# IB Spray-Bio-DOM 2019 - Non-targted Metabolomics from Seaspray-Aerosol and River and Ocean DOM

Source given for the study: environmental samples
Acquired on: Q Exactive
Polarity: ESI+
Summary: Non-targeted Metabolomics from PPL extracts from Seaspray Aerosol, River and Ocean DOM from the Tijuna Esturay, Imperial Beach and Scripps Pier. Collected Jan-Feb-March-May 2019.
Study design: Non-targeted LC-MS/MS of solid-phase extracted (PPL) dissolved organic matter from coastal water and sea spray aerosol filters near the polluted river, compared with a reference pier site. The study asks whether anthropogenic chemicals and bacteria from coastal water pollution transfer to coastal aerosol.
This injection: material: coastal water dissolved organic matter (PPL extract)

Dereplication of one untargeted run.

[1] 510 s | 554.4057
strong (>30%): 554.4061 [precursor]
medium (5-30%): 536.3952 [C31H54NO6+] 518.3849 [C31H52NO5+] 312.2174 [C17H30NO4+] 156.1022 [C8H14NO2+] 238.1805 [C14H24NO2+] 444.3478 [C28H46NO3+] 95.0857 [C7H11+] 462.3582 [C28H48NO4+] 480.3686 [C28H50NO5+]
Composition C31H56NO7+; not identified further.

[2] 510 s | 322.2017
strong (>30%): 287.1645 [C18H23O3+]
medium (5-30%): 305.1749 [C18H25O4+] 322.2029 [precursor] 119.0857 [C9H11+] 187.1120 [C13H15O+] 227.1438 [C16H19O+] 117.0548 [C5H9O3+] 241.1593 [C17H21O+] 83.0493 [C5H7O+] 269.1540 [C18H21O2+]
C18H28NO4+; most likely C18H24O4 as [M+NH4]+. No structure assigned.
Chance of each structure for C18H24O4 [M+NH4]+: CC1=CC(=O)C(C)(CCC(=O)O)C2C3CC4CC12CC4(C)O3 14%; CC(C=CC1(O)C(C)=C(C2CC2)C(=O)CC1(C)C)=CC(=O)O 13%; C=CCC1=C(C)C(O)(C=CC(C)=CC(=O)O)C(C)(C)CC1=O 6%; CC12CCC34CC3(CC(=O)O)C(=O)CCC4C1(C)CCC2=O 6%; not listed 61%

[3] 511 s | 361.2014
strong (>30%): 361.2013 [precursor] 127.0391 [C6H7O3+]
medium (5-30%): 329.1751 [C20H25O4+] 269.1541 [C18H21O2+] 343.1912 [C21H27O4+] 159.1170 [C12H15+] 343.1535 95.0857 [C7H11+] 273.1129 [C16H17O4+] 119.0857 [C9H11+]
C21H29O5+; most likely C21H28O5 as [M+H]+. No structure assigned.

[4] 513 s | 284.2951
strong (>30%): 284.2951 [precursor] 127.1119 [C8H15O+]
medium (5-30%): 158.1906 [C10H24N+]
Composition C18H38NO+; not identified further.

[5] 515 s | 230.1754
strong (>30%): 141.0912 [C8H13O2+] 213.1489 [C12H21O3+]
medium (5-30%): 99.0806 [C6H11O+] 129.0911 [C7H13O2+] 127.0755 [C7H11O2+] 97.0650 [C6H9O+] 109.0650 [C7H9O+] 111.0806 [C7H11O+] 115.0756 [C6H11O2+] 195.1385 [C12H19O2+]
C12H24NO3+; most likely C12H20O3 as [M+NH4]+. No structure assigned.

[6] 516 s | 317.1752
strong (>30%): 317.1750 [precursor]
medium (5-30%): 299.1647 [C19H23O3+] 271.1696 [C18H23O2+] 187.1124 [C13H15O+] 145.1014 [C11H13+] 257.1543 [C17H21O2+] 135.0806 [C9H11O+] 159.1170 [C12H15+] 215.1072 [C14H15O2+] 107.0858 [C8H11+]
Composition C19H25O4+; not identified further.

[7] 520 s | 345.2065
strong (>30%): 165.0913 [C10H13O2+] 345.2067 [precursor]
medium (5-30%): 105.0700 [C8H9+] 327.1967 [C21H27O3+] 137.0964 [C9H13O+] 121.1013 [C9H13+] 313.1807 [C20H25O3+] 327.1596 133.0650 [C9H9O+] 215.1070 [C14H15O2+]
Composition C21H29O4+; not identified further.

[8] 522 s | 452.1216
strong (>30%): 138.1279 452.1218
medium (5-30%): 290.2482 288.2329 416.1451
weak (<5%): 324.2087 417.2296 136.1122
No annotation.

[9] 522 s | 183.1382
strong (>30%): 123.1170 [C9H15+] 107.0857 [C8H11+]
medium (5-30%): 81.0702 [C6H9+] 123.0806 [C8H11O+] 125.0962 [C8H13O+] 165.1277 [C11H17O+] 99.0442 [C5H7O2+] 95.0857 [C7H11+] 85.0286 [C4H5O2+] 121.1013 [C9H13+]
C11H19O2+; most likely C11H18O2 as [M+H]+. No structure assigned.

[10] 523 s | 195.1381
strong (>30%): 195.1381 [precursor] 139.0756 [C8H11O2+]
medium (5-30%): 135.1170 [C10H15+] 107.0856 [C8H11+] 127.0755 [C7H11O2+] 135.0806 [C9H11O+] 121.1014 [C9H13+] 93.0700 [C7H9+] 111.0806 [C7H11O+] 149.1328 [C11H17+]
Composition C12H19O2+; not identified further.

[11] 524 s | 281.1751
strong (>30%): 129.0548 [C6H9O3+] 281.1767 [precursor] 193.0862 [C11H13O3+] 249.1490 [C15H21O3+] 109.1013 [C8H13+]
medium (5-30%): 263.1646 [C16H23O3+] 121.1012 [C9H13+] 123.0805 [C8H11O+] 107.0856 [C8H11+] 119.0858 [C9H11+]
Composition C16H25O4+; not identified further.

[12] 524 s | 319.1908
strong (>30%): 319.1905 [precursor] 301.1802 [C19H25O3+] 273.1852 [C18H25O2+]
medium (5-30%): 107.0857 [C8H11+] 171.1169 [C13H15+] 255.1747 [C18H23O+] 259.1698 [C17H23O2+] 283.1697 [C19H23O2+] 145.1013 [C11H13+] 301.1444
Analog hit: parthenolide | C=C1C(=O)OC2C1CCC(C)=CCCC1(C)OC21 | [M+H]+ | delta +70.0419 | +C4H6O. Ion C19H27O4+, neutral C19H26O4. The link is tentative.

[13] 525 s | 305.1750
strong (>30%): 305.1737 [precursor] 287.1646 [C18H23O3+] 259.1699 [C17H23O2+]
medium (5-30%): 245.1540 [C16H21O2+] 107.0857 [C8H11+] 133.1012 [C10H13+] 119.0857 [C9H11+] 171.1168 [C13H15+] 157.1012 [C12H13+] 159.1171 [C12H15+]
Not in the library, but it fragments like parthenolide (C=C1C(=O)OC2C1CCC(C)=CCCC1(C)OC21) offset by +56.0262 = +C3H4O. Ion C18H25O4+, neutral C18H24O4. The formula is firmer than the structure.

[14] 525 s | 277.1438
strong (>30%): 277.1440 [precursor]
medium (5-30%): 123.0442 [C7H7O2+] 235.1333 [C14H19O3+] 217.1229 [C14H17O2+] 171.1170 [C13H15+] 199.1120 [C14H15O+] 259.1334 [C16H19O3+] 259.1697 157.1015 [C12H13+] 231.1382 [C15H19O2+]
Composition C16H21O4+; not identified further.

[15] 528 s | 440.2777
strong (>30%): 184.0736 [C5H15NO4P+] 104.1071 [C5H14NO+]
medium (5-30%): 440.2777 [precursor] 86.0966 [C5H12N+] 422.2673 [C20H41NO6P+] 124.9999 [C2H6O4P+]
weak (<5%): 257.2115 [C15H29O3+]
[M+H]+ of LPC 12:0, C20H42NO7P (rule-based lipid annotation).

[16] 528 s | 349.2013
strong (>30%): 349.2003 [precursor] 331.1912 [C20H27O4+] 285.1853 [C19H25O2+] 313.1804 [C20H25O3+] 271.1697 [C18H23O2+] 119.0856 [C9H11+] 159.1169 [C12H15+] 95.0857 [C7H11+] 135.0806 [C9H11O+] 145.1013 [C11H13+]
C20H29O5+; most likely C20H28O5 as [M+H]+. No structure assigned.

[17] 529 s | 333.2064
strong (>30%): 333.2066 [precursor] 315.1961 [C20H27O3+] 315.1591 159.1171 [C12H15+] 95.0857 [C7H11+] 145.1013 [C11H13+] 287.2009 [C19H27O2+] 297.1851 [C20H25O2+] 121.1015 [C9H13+] 107.0856 [C8H11+]
Composition C20H29O4+; not identified further.

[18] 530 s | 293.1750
strong (>30%): 293.1743 [precursor] 275.1646 [C17H23O3+] 123.0806 [C8H11O+] 247.1697 [C16H23O2+] 153.0549 121.1013 [C9H13+] 159.1170 [C12H15+] 233.1173 [C14H17O3+] 233.1537 [C15H21O2+] 95.0856 [C7H11+]
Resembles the [M+H]+ spectrum of parthenolide (C=C1C(=O)OC2C1CCC(C)=CCCC1(C)OC21, m/z 249.1485); the precursor differs by +C2H4O. Formula C17H24O4, [M+H]+. The scaffold is a hypothesis.

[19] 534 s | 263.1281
strong (>30%): 221.1176 [C13H17O3+] 137.0236 [C7H5O3+] 263.1281 [precursor]
medium (5-30%): 203.1069 [C13H15O2+] 245.1540 193.1225 [C12H17O2+] 195.0129 179.1067 [C11H15O2+] 151.0756 [C9H11O2+] 217.1230 [C14H17O2+]
Composition C15H19O4+; not identified further.

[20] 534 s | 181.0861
strong (>30%): 139.0391 [C7H7O3+] 163.0756 [C10H11O2+] 181.0861 [precursor]
medium (5-30%): 125.0235 [C6H5O3+] 135.0806 [C9H11O+] 121.1014 163.1119 111.0442 [C6H7O2+] 125.0599 [C7H9O2+] 107.0857 [C8H11+]
C10H13O3+; most likely C10H12O3 as [M+H]+. No structure assigned.

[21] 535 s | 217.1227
strong (>30%): 111.0442 [C6H7O2+] 171.1170 [C13H15+] 157.1014 [C12H13+] 217.1227 [precursor] 189.1275 [C13H17O+]
medium (5-30%): 199.1119 [C14H15O+] 156.0936 [C12H12+•] 175.1119 [C12H15O+] 83.0494 [C5H7O+] 131.0856 [C10H11+]
Composition C14H17O2+; not identified further.

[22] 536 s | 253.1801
strong (>30%): 217.1591 [C15H21O+] 235.1696 [C15H23O2+] 135.0806 [C9H11O+] 193.1589 [C13H21O+] 175.1484 [C13H19+] 177.1276 [C12H17O+] 253.1811 [precursor] 107.0856 [C8H11+] 159.1171 [C12H15+]
medium (5-30%): 125.0962 [C8H13O+]
Composition C15H25O3+; not identified further.

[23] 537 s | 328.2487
strong (>30%): 158.1179 [C8H16NO2+] 176.1284 [C8H18NO3+] 328.2490 [precursor]
medium (5-30%): 140.1072 [C8H14NO+] 310.2382 [C18H32NO3+] 95.0857 99.0806
weak (<5%): 81.0702 141.0912 123.0806 [C8H11O+]
C18H33NO4, [M+H]+: CC(C)CC1NC(=O)CCCCCCCC(C)OC(=O)CC1O or an isomer (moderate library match).

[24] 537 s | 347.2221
strong (>30%): 347.2220 [precursor] 255.1748 [C18H23O+] 213.1639 [C16H21+] 171.1170 [C13H15+] 227.1796 [C17H23+] 329.1747 159.1171 [C12H15+] 157.1014 [C12H13+] 237.1640 [C18H21+] 145.1013 [C11H13+]
Composition C21H31O4+; not identified further.

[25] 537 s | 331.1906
strong (>30%): 331.1908 [precursor] 313.1804 [C20H25O3+] 109.1014 [C8H13+] 111.1170 [C8H15+] 159.0807 [C11H11O+]
medium (5-30%): 269.1905 [C19H25O+] 285.1854 [C19H25O2+] 185.0964 [C13H13O+] 295.1699 [C20H23O2+] 203.0708 [C12H11O3+]
Composition C20H27O4+; not identified further.

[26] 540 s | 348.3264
strong (>30%): 348.3272 [precursor] 91.0543 [C7H7+]
medium (5-30%): 256.2638 [C16H34NO+]
weak (<5%): 312.3264 331.1906 240.2690 136.1121 313.1788 238.2538 95.0856
Composition C23H42NO+; not identified further.

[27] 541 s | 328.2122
strong (>30%): 275.1645 [C17H23O3+] 229.1591 [C16H21O+] 293.1750 [C17H25O4+] 311.1857 [C17H27O5+] 247.1696 [C16H23O2+] 149.0963 [C10H13O+]
medium (5-30%): 257.1539 [C17H21O2+] 201.1639 [C15H21+] 191.1068 219.1019
Composition C17H30NO5+; not identified further.

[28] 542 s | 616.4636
strong (>30%): 117.0912 [C6H13O2+] 175.1332 [C9H19O3+]
medium (5-30%): 233.1752 [C12H25O4+] 115.0756 [C6H11O2+]
weak (<5%): 101.0964 [C6H13O+] 99.0806 [C6H11O+] 291.2178 [C15H31O5+] 97.0649 599.4373 447.3473
[M+NH4]+ of C30H62O11: PPG (10), CC(O)COC(C)COC(C)COC(C)COC(C)COC(C)COC(C)COC(C)COC(C)COC(C)CO, or an isomer much like it.
Chance of each structure for C30H62O11 [M+NH4]+: PPG (10), CC(O)COC(C)COC(C)COC(C)COC(C)COC(C)COC(C)COC(C)COC(C)COC(C)CO 47%; CC(O)COC(C)COC(C)COC(C)COC(C)COCC(C)OCC(C)OCC(C)OCC(C)OCC(C)O 10%; not listed 43%

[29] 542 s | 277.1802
strong (>30%): 235.1696 [C15H23O2+] 277.1802 [precursor]
medium (5-30%): 171.1382 [C10H19O2+] 179.1069 [C11H15O2+]
weak (<5%): 219.1385 231.1384
Composition C17H25O3+; not identified further.

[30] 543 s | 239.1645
strong (>30%): 239.1644 [precursor] 123.0806 [C8H11O+] 221.1539 [C14H21O2+] 137.0963 [C9H13O+] 179.1069 [C11H15O2+]
medium (5-30%): 193.1225 [C12H17O2+] 85.0650 [C5H9O+] 121.1013 [C9H13+] 109.0650 [C7H9O+] 163.1120 [C11H15O+]
C14H23O3+; most likely C14H22O3 as [M+H]+. No structure assigned.

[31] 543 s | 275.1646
strong (>30%): 275.1637 [precursor]
medium (5-30%): 215.1434 [C15H19O+] 257.1540 [C17H21O2+] 229.1593 [C16H21O+] 215.1071 [C14H15O2+] 149.0964 [C10H13O+] 119.0857 [C9H11+] 137.0963 [C9H13O+] 145.1013 [C11H13+] 95.0857 [C7H11+]
Composition C17H23O3+; not identified further. May be an in-source fragment of 27.

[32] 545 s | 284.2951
strong (>30%): 127.1119 [C8H15O+] 284.2952 [precursor]
medium (5-30%): 158.1906 [C10H24N+] 85.0650 [C5H9O+]
Composition C18H38NO+; not identified further.

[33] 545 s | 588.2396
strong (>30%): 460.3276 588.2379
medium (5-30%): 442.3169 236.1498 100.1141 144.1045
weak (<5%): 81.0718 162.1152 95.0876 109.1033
Not annotated.

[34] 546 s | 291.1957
strong (>30%): 273.1851 [C18H25O2+] 291.1955 [precursor]
medium (5-30%): 231.1745 [C16H23O+] 233.1539 [C15H21O2+] 231.1388 [C15H19O2+] 243.2517 273.1493 171.1172 [C13H15+] 255.1748 [C18H23O+] 175.1121 [C12H15O+]
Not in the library, but it fragments like parthenolide (C=C1C(=O)OC2C1CCC(C)=CCCC1(C)OC21) offset by +42.0470 = +C3H6. Ion C18H27O3+, neutral C18H26O3. The formula is firmer than the structure.

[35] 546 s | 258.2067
strong (>30%): 226.1801 [C13H24NO2+]
medium (5-30%): 180.1746 [C12H22N+] 163.1481 [C12H19+] 81.0700 [C6H9+] 181.1586 [C12H21O+] 95.0855 [C7H11+] 107.0855 [C8H11+] 173.1325 [C13H17+] 83.0856 [C6H11+] 121.1012 [C9H13+]
C14H28NO3+; most likely C14H27NO3 as [M+H]+. No structure assigned.
Chance of each structure for C14H27NO3 [M+H]+: COC(=O)CCCCCCCCCCCC(N)=O (in silico) 9%; 14-amino-14-oxotetradecanoic acid, NC(=O)CCCCCCCCCCCCC(=O)O (in silico) 3%; not listed 88%

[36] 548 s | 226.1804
strong (>30%): 226.1805 [precursor] 180.1749 [C12H22N+] 163.1484 [C12H19+]
medium (5-30%): 83.0858 [C6H11+] 81.0701 [C6H9+] 95.0857 [C7H11+] 107.0857 [C8H11+] 121.1013 [C9H13+] 97.1013 [C7H13+] 181.1589 [C12H21O+]
Level 3: related to the [M+H-H2O]+ ion of Brassylic acid, O=C(O)CCCCCCCCCCCC(=O)O, with +HN -O (-0.9840 Da). Ion formula C13H24NO2+. Probably O replaced by NH (such as acid to amide); the site is not known. The scaffold is a hypothesis. Co-elutes with 35, which gives this ion as a fragment: possibly formed in the source.

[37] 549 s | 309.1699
strong (>30%): 309.1703 [precursor] 291.1597 [C17H23O4+]
medium (5-30%): 245.1538 [C16H21O2+] 249.1122 [C14H17O4+] 207.1016 [C12H15O3+] 231.1383 [C15H19O2+] 95.0857 [C7H11+] 81.0701 [C6H9+] 119.0857 [C9H11+] 161.0964 [C11H13O+]
C17H25O5+; most likely C17H24O5 as [M+H]+. No structure assigned.

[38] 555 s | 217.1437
strong (>30%): 125.0962 [C8H13O+] 97.1013 [C7H13+] 203.1278 [C10H19O4+]
medium (5-30%): 107.0856 [C8H11+] 135.0805 [C9H11O+] 153.0911 [C9H13O2+] 83.0857 [C6H11+] 157.1224 [C9H17O2+] 93.0700 [C7H9+] 79.0545 [C6H7+]
C11H21O4+; most likely C11H20O4 as [M+H]+. No structure assigned.
Chance of each structure for C11H20O4 [M+H]+: Dimethyl azelate, COC(=O)CCCCCCCC(=O)OC 58%; 10-Methoxy-10-oxodecanoic acid, COC(=O)CCCCCCCCC(=O)O 4%; not listed 38%
